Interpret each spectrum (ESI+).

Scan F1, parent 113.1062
# STRONG [> 50 %]
113.106 [C6H13N2+ (precursor)]
# MEDIUM [15–50 %]
85.075 [C4H9N2+ loss of C2H4]
# WEAK [≤ 15 %]
79.054,82.065 [C5H8N+ loss of CH5N],84.080,86.059,95.060,96.044,96.063,96.080 [C6H10N+ loss of NH3],97.047
What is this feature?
Likely formula C6H12N2 ([M+H]+, ion C6H13N2+). Confidence 0.92. Retention 24 s.

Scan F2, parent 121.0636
# STRONG [> 50 %]
121.064
# MEDIUM [15–50 %]
91.053 [C7H7+ loss of CH2O],93.069 [C7H9+ loss of CO],103.053 [C8H7+ loss of H2O]
# WEAK [≤ 15 %]
80.049,81.044,93.044,94.064,95.048 [C6H7O+ loss of C2H2],104.049,106.052,111.054,119.059
Annotation?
The ion is C8H9O+. Confidence 1.00. Retention 25 s.

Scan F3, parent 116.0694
# STRONG [> 50 %]
116.070 [C5H10NO2+ (precursor)]
# MEDIUM [15–50 %]
98.059 [C5H8NO+ loss of H2O],99.043 [C5H7O2+ loss of NH3]
# WEAK [≤ 15 %]
81.069,84.044 [C4H6NO+ loss of CH4O],85.028 [C4H5O2+ loss of CH5N],88.047,88.075 [C4H10NO+ loss of CO],93.041,98.023,98.069,98.095,99.007
What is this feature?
The ion is C5H10NO2+. Confidence 1.00. Retention 25 s.

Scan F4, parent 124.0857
# STRONG [> 50 %]
124.086 [C6H10N3+ (precursor)]
# MEDIUM [15–50 %]
107.059 [C6H7N2+ loss of NH3]
# WEAK [≤ 15 %]
80.049 [C5H6N+ loss of CH4N2],81.057,82.065 [C5H8N+ loss of CH2N2],83.047,93.044 [C5H5N2+ loss of CH5N],96.044,96.055 [C4H6N3+ loss of C2H4],96.080,109.051
Annotation?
Likely formula C6H9N3 ([M+H]+, ion C6H10N3+). Confidence 0.94. Retention 25 s.

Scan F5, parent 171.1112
# STRONG [> 50 %]
141.101 [C7H13N2O+ loss of CH2O]
# MEDIUM [15–50 %]
86.059 [C4H8NO+ loss of C4H7NO],86.096 [C5H12N+ loss of C3H3NO2],171.111 [C8H15N2O2+ (precursor)]
# WEAK [≤ 15 %]
75.055,84.080 [C5H10N+ loss of C3H5NO2],98.059 [C5H8NO+ loss of C3H7NO],100.075 [C5H10NO+ loss of C3H5NO],100.111,101.078,111.054 [C5H7N2O+ loss of C3H8O],112.075 [C6H10NO+ loss of C2H5NO],125.070 [C6H9N2O+ loss of C2H6O],125.106 [C7H13N2+ loss of CH2O2],126.054 [C6H8NO2+ loss of C2H7N],126.090,139.085 [C7H11N2O+ loss of CH4O],143.117 [C7H15N2O+ loss of CO],144.064,153.064,153.101 [C8H13N2O+ loss of H2O],154.121
Annotation?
The ion is C8H15N2O2+. Confidence 0.98. Retention 26 s.

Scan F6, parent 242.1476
# STRONG [> 50 %]
129.101 [C6H13N2O+],242.147 [C11H20N3O3+ (precursor)]
# MEDIUM [15–50 %]
86.059 [C4H8NO+]
# WEAK [≤ 15 %]
84.080 [C5H10N+],86.096 [C5H12N+],112.075 [C6H10NO+],112.086 [C5H10N3+],115.086 [C5H11N2O+],127.085 [C6H11N2O+],139.085 [C7H11N2O+],140.070,141.101,143.080 [C6H11N2O2+ loss of C5H9NO],143.117 [C7H15N2O+ loss of C4H5NO2],145.096 [C6H13N2O2+ loss of C5H7NO],155.080 [C7H11N2O2+ loss of C4H9NO],167.116 [C9H15N2O+ loss of C2H5NO2],171.075 [C7H11N2O3+ loss of C4H9N],197.127 [C10H17N2O2+ loss of CH3NO],224.104,224.138 [C11H18N3O2+ loss of H2O],225.121 [C11H17N2O3+ loss of NH3]
Identity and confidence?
The ion is C11H20N3O3+. Class: Carboxylic acids and derivatives. Confidence 0.99. Retention 27 s.

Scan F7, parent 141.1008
# STRONG [> 50 %]
124.075 [C7H10NO+ loss of NH3],141.101 [C7H13N2O+ (precursor)]
# MEDIUM [15–50 %]
113.106 [C6H13N2+ loss of CO]
# WEAK [≤ 15 %]
81.044,82.065 [C5H8N+ loss of C2H5NO],84.080 [C5H10N+ loss of C2H3NO],85.075,95.060,96.044 [C5H6NO+ loss of C2H7N],96.080 [C6H10N+ loss of CH3NO],98.059,99.054 [C4H7N2O+ loss of C3H6],99.091 [C5H11N2+ loss of C2H2O],109.075 [C6H9N2+ loss of CH4O],110.059 [C6H8NO+ loss of CH5N],113.070 [C5H9N2O+ loss of C2H4],113.078,114.054,114.090,123.054,123.091 [C7H11N2+ loss of H2O],124.038
Best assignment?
The ion is C7H13N2O+. Confidence 0.99. Retention 27 s.

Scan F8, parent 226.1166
# STRONG [> 50 %]
115.086 [C5H11N2O+]
# MEDIUM [15–50 %]
129.101 [C6H13N2O+ loss of C4H3NO2],209.090 [C10H13N2O3+ loss of NH3],226.117 [C10H16N3O3+ (precursor)]
# WEAK [≤ 15 %]
84.044 [C4H6NO+],84.080,86.096,125.070,127.085,155.116,167.116,181.095 [C9H13N2O2+ loss of CH3NO],208.106 [C10H14N3O2+ loss of H2O],209.124
Annotation?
Likely formula C10H15N3O3 ([M+H]+, ion C10H16N3O3+). Class: Carboxylic acids and derivatives. Confidence 0.80. Retention 28 s.
Chance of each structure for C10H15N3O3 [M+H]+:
NC(=O)C1CCCN1C(=O)C1CCC(=O)N1: 0.08
5-oxo-N-(2-oxopiperidin-3-yl)pyrrolidine-2-carboxamide, O=C1CCC(C(=O)NC2CCCNC2=O)N1: 0.04
not listed: 0.88

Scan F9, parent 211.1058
# STRONG [> 50 %]
211.106 [C10H15N2O3+ (precursor)]
# MEDIUM [15–50 %]
165.101 [C9H13N2O+ loss of CH2O2]
# WEAK [≤ 15 %]
86.059 [C4H8NO+],96.043 [C5H6NO+],98.059 [C5H8NO+],112.075 [C6H10NO+ loss of C4H5NO2],114.054 [C5H8NO2+ loss of C5H7NO],137.106 [C8H13N2+ loss of C2H2O3],140.069 [C7H10NO2+ loss of C3H5NO],167.116,183.111 [C9H15N2O2+ loss of CO],193.095 [C10H13N2O2+ loss of H2O],193.131
Best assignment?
The ion is C10H15N2O3+. Confidence 1.00. Retention 29 s.
Chance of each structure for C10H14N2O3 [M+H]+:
Pelopurin A, O=C1C2CCCN2C(=O)C2(O)CCCN12: 0.24
Cyclic-Pro-hyp, O=C1C2CC(O)CN2C(=O)C2CCCN12: 0.16
C=CCC1C(=O)N2CCCC2C(=O)N1O: 0.10
not listed: 0.50

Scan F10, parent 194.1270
# STRONG [> 50 %]
194.127 [C10H16N3O+ (precursor)]
# MEDIUM [15–50 %]
177.101 [C10H13N2O+ loss of NH3]
# WEAK [≤ 15 %]
84.080 [C5H10N+],95.059 [C5H7N2+ loss of C5H9NO],97.075 [C5H9N2+ loss of C5H7NO],109.075 [C6H9N2+ loss of C4H7NO],121.075 [C7H9N2+ loss of C3H7NO],123.091 [C7H11N2+ loss of C3H5NO],125.070 [C6H9N2O+ loss of C4H7N],125.106 [C7H13N2+ loss of C3H3NO],135.090 [C8H11N2+ loss of C2H5NO],137.057,137.070 [C7H9N2O+ loss of C3H7N],149.070 [C8H9N2O+ loss of C2H7N],149.106 [C9H13N2+ loss of CH3NO],151.085 [C8H11N2O+ loss of C2H5N],163.085 [C9H11N2O+ loss of CH5N],165.101 [C9H13N2O+ loss of CH3N],166.132 [C9H16N3+ loss of CO],176.117 [C10H14N3+ loss of H2O],177.065,177.136
Identity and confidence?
The ion is C10H16N3O+. Confidence 0.99. Retention 29 s.

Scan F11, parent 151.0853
# STRONG [> 50 %]
151.085 [C8H11N2O+ (precursor)]
# MEDIUM [15–50 %]
87.043,94.028 [C5H4NO+ loss of C3H7N]
# WEAK [≤ 15 %]
80.049 [C5H6N+ loss of C3H5NO],82.065 [C5H8N+ loss of C3H3NO],89.059,94.064 [C6H8N+ loss of C2H3NO],95.059 [C5H7N2+ loss of C3H4O],106.064 [C7H8N+ loss of CH3NO],107.059,108.080 [C7H10N+ loss of HNCO],109.075 [C6H9N2+ loss of C2H2O],110.059 [C6H8NO+ loss of C2H3N],119.015,120.080,122.095,123.054 [C6H7N2O+ loss of C2H4],123.090 [C7H11N2+ loss of CO],127.049,133.075 [C8H9N2+ loss of H2O],134.059 [C8H8NO+ loss of NH3],134.095
Which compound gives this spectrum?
The ion is C8H11N2O+. Confidence 0.93. Retention 30 s.

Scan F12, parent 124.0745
# STRONG [> 50 %]
124.076 [C7H10NO+ (precursor)]
# WEAK [≤ 15 %]
79.054 [C6H7+ loss of CH3NO],80.049 [C5H6N+ loss of C2H4O],81.057,81.069 [C6H9+ loss of HNCO],82.065 [C5H8N+ loss of C2H2O],83.060,83.068,94.064 [C6H8N+ loss of CH2O],96.044 [C5H6NO+ loss of C2H4],96.055,96.080 [C6H10N+ loss of CO],97.075,106.064 [C7H8N+ loss of H2O],107.059,109.051 [C6H7NO+•]
Identity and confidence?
The ion is C7H10NO+. Confidence 1.00. Retention 31 s.

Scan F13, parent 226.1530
# STRONG [> 50 %]
129.101 [C6H13N2O+ loss of C5H7NO],226.153 [C11H20N3O2+ (precursor)]
# MEDIUM [15–50 %]
84.080 [C5H10N+],113.070 [C5H9N2O+],115.086 [C5H11N2O+],153.137 [C9H17N2+ loss of C2H3NO2],181.132 [C10H17N2O+ loss of CH3NO]
# WEAK [≤ 15 %]
84.044 [C4H6NO+],86.096 [C5H12N+],100.075 [C5H10NO+],124.075 [C7H10NO+],127.085 [C6H11N2O+ loss of C5H9NO],141.101 [C7H13N2O+ loss of C4H7NO],167.116 [C9H15N2O+ loss of C2H5NO],169.096 [C8H13N2O2+ loss of C3H7N],181.096 [C9H13N2O2+ loss of C2H7N],194.127 [C10H16N3O+ loss of CH4O],198.158 [C10H20N3O+ loss of CO],208.107,208.143 [C11H18N3O+ loss of H2O],209.090,209.126 [C11H17N2O2+ loss of NH3]
Annotation?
Likely formula C11H19N3O2 ([M+H]+, ion C11H20N3O2+). Confidence 0.74. Retention 32 s.

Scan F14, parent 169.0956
# STRONG [> 50 %]
127.085 [C6H11N2O+ loss of C2H2O],151.085 [C8H11N2O+ loss of H2O],169.096 [C8H13N2O2+ (precursor)]
# MEDIUM [15–50 %]
98.059 [C5H8NO+ loss of C3H5NO],123.090 [C7H11N2+ loss of CH2O2],124.075 [C7H10NO+ loss of CH3NO],152.106
# WEAK [≤ 15 %]
82.064 [C5H8N+ loss of C3H5NO2],84.044,84.080,96.080,99.091 [C5H11N2+ loss of C3H2O2],100.075 [C5H10NO+ loss of C3H3NO],109.075,110.059 [C6H8NO+ loss of C2H5NO],113.070 [C5H9N2O+ loss of C3H4O],115.085 [C5H11N2O+ loss of C3H2O],123.054,124.111,141.101 [C7H13N2O+ loss of CO],151.121,152.069 [C8H10NO2+ loss of NH3]
Identity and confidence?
The ion is C8H13N2O2+. Confidence 1.00. Retention 33 s.

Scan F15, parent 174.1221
# STRONG [> 50 %]
115.074 [C6H11O2+ loss of CH5N3],174.122 [C7H16N3O2+ (precursor)]
# WEAK [≤ 15 %]
100.075 [C5H10NO+ loss of C2H6N2O],132.101 [C6H14NO2+ loss of CH2N2],157.096
What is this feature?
Likely formula C7H15N3O2 ([M+H]+, ion C7H16N3O2+). Confidence 0.99. Retention 34 s.

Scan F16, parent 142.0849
# STRONG [> 50 %]
124.075 [C7H10NO+ loss of H2O],142.085 [C7H12NO2+ (precursor)]
# MEDIUM [15–50 %]
96.080 [C6H10N+ loss of CH2O2],100.075 [C5H10NO+ loss of C2H2O],114.090 [C6H12NO+ loss of CO]
# WEAK [≤ 15 %]
79.054 [C6H7+ loss of CH5NO2],81.069 [C6H9+ loss of CH3NO2],82.065 [C5H8N+ loss of C2H4O2],83.049,84.044 [C4H6NO+ loss of C3H6O],86.059,88.075,90.947,96.044 [C5H6NO+ loss of C2H6O],97.064 [C6H9O+ loss of CH3NO],98.059 [C5H8NO+ loss of C2H4O],106.064 [C7H8N+ loss of 2 H2O],110.059 [C6H8NO+ loss of CH4O],113.963,125.059 [C7H9O2+ loss of NH3],125.078,131.973
Identity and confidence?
Likely formula C7H11NO2 ([M+H]+, ion C7H12NO2+). Confidence 0.80. Retention 34 s.

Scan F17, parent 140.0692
# STRONG [> 50 %]
98.059 [C5H8NO+ loss of C2H2O]
# MEDIUM [15–50 %]
140.068 [C7H10NO2+ (precursor)]
# WEAK [≤ 15 %]
84.080,99.043,112.075 [C6H10NO+ loss of CO],122.059 [C7H8NO+ loss of H2O]
Annotation?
The ion is C7H10NO2+. Confidence 0.98. Retention 35 s.

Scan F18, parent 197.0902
# STRONG [> 50 %]
197.090 [C9H13N2O3+ (precursor)]
# MEDIUM [15–50 %]
84.080 [C5H10N+],151.085 [C8H11N2O+ loss of CH2O2]
# WEAK [≤ 15 %]
96.080 [C6H10N+],98.059 [C5H8NO+ loss of C4H5NO2],100.038 [C4H6NO2+ loss of C5H7NO],100.075 [C5H10NO+ loss of C4H3NO2],113.070 [C5H9N2O+ loss of C4H4O2],123.091 [C7H11N2+ loss of C2H2O3],127.085 [C6H11N2O+ loss of C3H2O2],137.069 [C7H9N2O+ loss of C2H4O2],137.106,151.121,152.069 [C8H10NO2+ loss of CH3NO],152.106,167.116,169.096 [C8H13N2O2+ loss of CO],179.080 [C9H11N2O2+ loss of H2O],179.116,180.064 [C9H10NO3+ loss of NH3],180.100,180.119
Which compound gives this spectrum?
The ion is C9H13N2O3+. Confidence 0.99. Retention 36 s.

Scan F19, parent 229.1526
# STRONG [> 50 %]
229.153 [C11H21N2O3+ (precursor)]
# MEDIUM [15–50 %]
86.096 [C5H12N+]
# WEAK [≤ 15 %]
84.044 [C4H6NO+],84.080 [C5H10N+],98.059 [C5H8NO+],100.075 [C5H10NO+],101.059 [C5H9O2+],112.075 [C6H10NO+],115.086 [C5H11N2O+],116.070 [C5H10NO2+],116.089,118.085 [C5H12NO2+],132.101 [C6H14NO2+ loss of C5H7NO],139.085 [C7H11N2O+ loss of C4H10O2],140.069 [C7H10NO2+ loss of C4H11NO],144.064 [C6H10NO3+ loss of C5H11N],151.038,183.111 [C9H15N2O2+ loss of C2H6O],183.147 [C10H19N2O+ loss of CH2O2],211.106,211.141 [C11H19N2O2+ loss of H2O],212.145
What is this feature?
Likely formula C11H20N2O3 ([M+H]+, ion C11H21N2O3+). Confidence 0.99. Retention 38 s.

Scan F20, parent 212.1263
# STRONG [> 50 %]
212.126 [C11H18NO3+ (precursor)]
# MEDIUM [15–50 %]
136.074 [C8H10NO+ loss of C3H8O2],150.090 [C9H12NO+ loss of C2H6O2],167.093 [C9H13NO2+•],194.115 [C11H16NO2+ loss of H2O]
# WEAK [≤ 15 %]
84.080 [C5H10N+],106.064,115.085,123.067,124.075 [C7H10NO+ loss of C4H8O2],127.085,134.059 [C8H8NO+ loss of C3H10O2],141.101,148.074,149.082 [C9H11NO+•],155.116,166.084,167.116,168.100 [C9H14NO2+ loss of C2H4O],176.105 [C11H14NO+ loss of 2 H2O],181.132,195.110
What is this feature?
The ion is C11H18NO3+. Confidence 1.00. Retention 38 s.

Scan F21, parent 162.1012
# STRONG [> 50 %]
162.101 [C9H12N3+ (precursor)]
# WEAK [≤ 15 %]
80.049 [C5H6N+ loss of C4H6N2],81.044 [C4H5N2+ loss of C5H7N],82.052,83.060 [C4H7N2+ loss of C5H5N],84.959,94.064 [C6H8N+ loss of C3H4N2],95.059 [C5H7N2+ loss of C4H5N],107.059 [C6H7N2+ loss of C3H5N],108.067,118.064 [C8H8N+ loss of CH4N2],120.055 [C6H6N3+ loss of C3H6],120.080,121.075 [C7H9N2+ loss of C2H3N],122.083,133.062,134.059,134.070 [C7H8N3+ loss of C2H4],134.095,135.090 [C8H11N2+ loss of HCN],145.074 [C9H9N2+ loss of NH3],147.077 [C8H9N3+•]
Which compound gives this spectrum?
The ion is C9H12N3+. Confidence 0.99. Retention 41 s.

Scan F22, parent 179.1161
# STRONG [> 50 %]
120.080 [C8H10N+ loss of C2H5NO]
# MEDIUM [15–50 %]
179.115 [C10H15N2O+ (precursor)]
# WEAK [≤ 15 %]
105.069,134.059,134.095 [C9H12N+ loss of CH3NO],151.085,161.069,161.106,162.090 [C10H12NO+ loss of NH3]
What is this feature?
The ion is C10H15N2O+. Confidence 1.00. Retention 41 s.

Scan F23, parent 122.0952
# STRONG [> 50 %]
105.069 [C8H9+ loss of NH3]
# WEAK [≤ 15 %]
79.017,79.054,122.095 [C8H12N+ (precursor)]
Annotation?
The ion is C8H12N+. Confidence 1.00. Retention 41 s.

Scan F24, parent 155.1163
# STRONG [> 50 %]
86.096 [C5H12N+ loss of C3H3NO],155.117 [C8H15N2O+ (precursor)]
# MEDIUM [15–50 %]
84.080 [C5H10N+ loss of C3H5NO],127.085 [C6H11N2O+ loss of C2H4],127.122 [C7H15N2+ loss of CO],138.090 [C8H12NO+ loss of NH3]
# WEAK [≤ 15 %]
82.065 [C5H8N+ loss of C3H7NO],85.075,85.083,96.043 [C5H6NO+ loss of C3H9N],98.096 [C6H12N+ loss of C2H3NO],99.054 [C4H7N2O+ loss of C4H8],99.091 [C5H11N2+ loss of C3H4O],110.059 [C6H8NO+ loss of C2H7N],110.095,113.070 [C5H9N2O+ loss of C3H6],113.963,123.090,131.973,137.069,137.106,138.054
What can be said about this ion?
The ion is C8H15N2O+. Confidence 0.99. Retention 42 s.

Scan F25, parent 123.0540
# STRONG [> 50 %]
96.043 [C5H6NO+ loss of HCN]
# MEDIUM [15–50 %]
81.044 [C4H5N2+ loss of C2H2O],94.028 [C5H4NO+ loss of CH3N],123.054 [C6H7N2O+ (precursor)]
# WEAK [≤ 15 %]
78.033,79.017,95.059 [C5H7N2+ loss of CO],105.044,106.072,108.067
What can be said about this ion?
Likely formula C6H6N2O ([M+H]+, ion C6H7N2O+). Confidence 0.90. Retention 42 s.

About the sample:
Organism: Homo sapiens
Mass spectrometer: Q Exactive
Material: tooth powder
Extract: methanol-water (1:1)
Method: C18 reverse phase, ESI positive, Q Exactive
Clinical group: no disease reported
Data set: phase2 1000 teeth
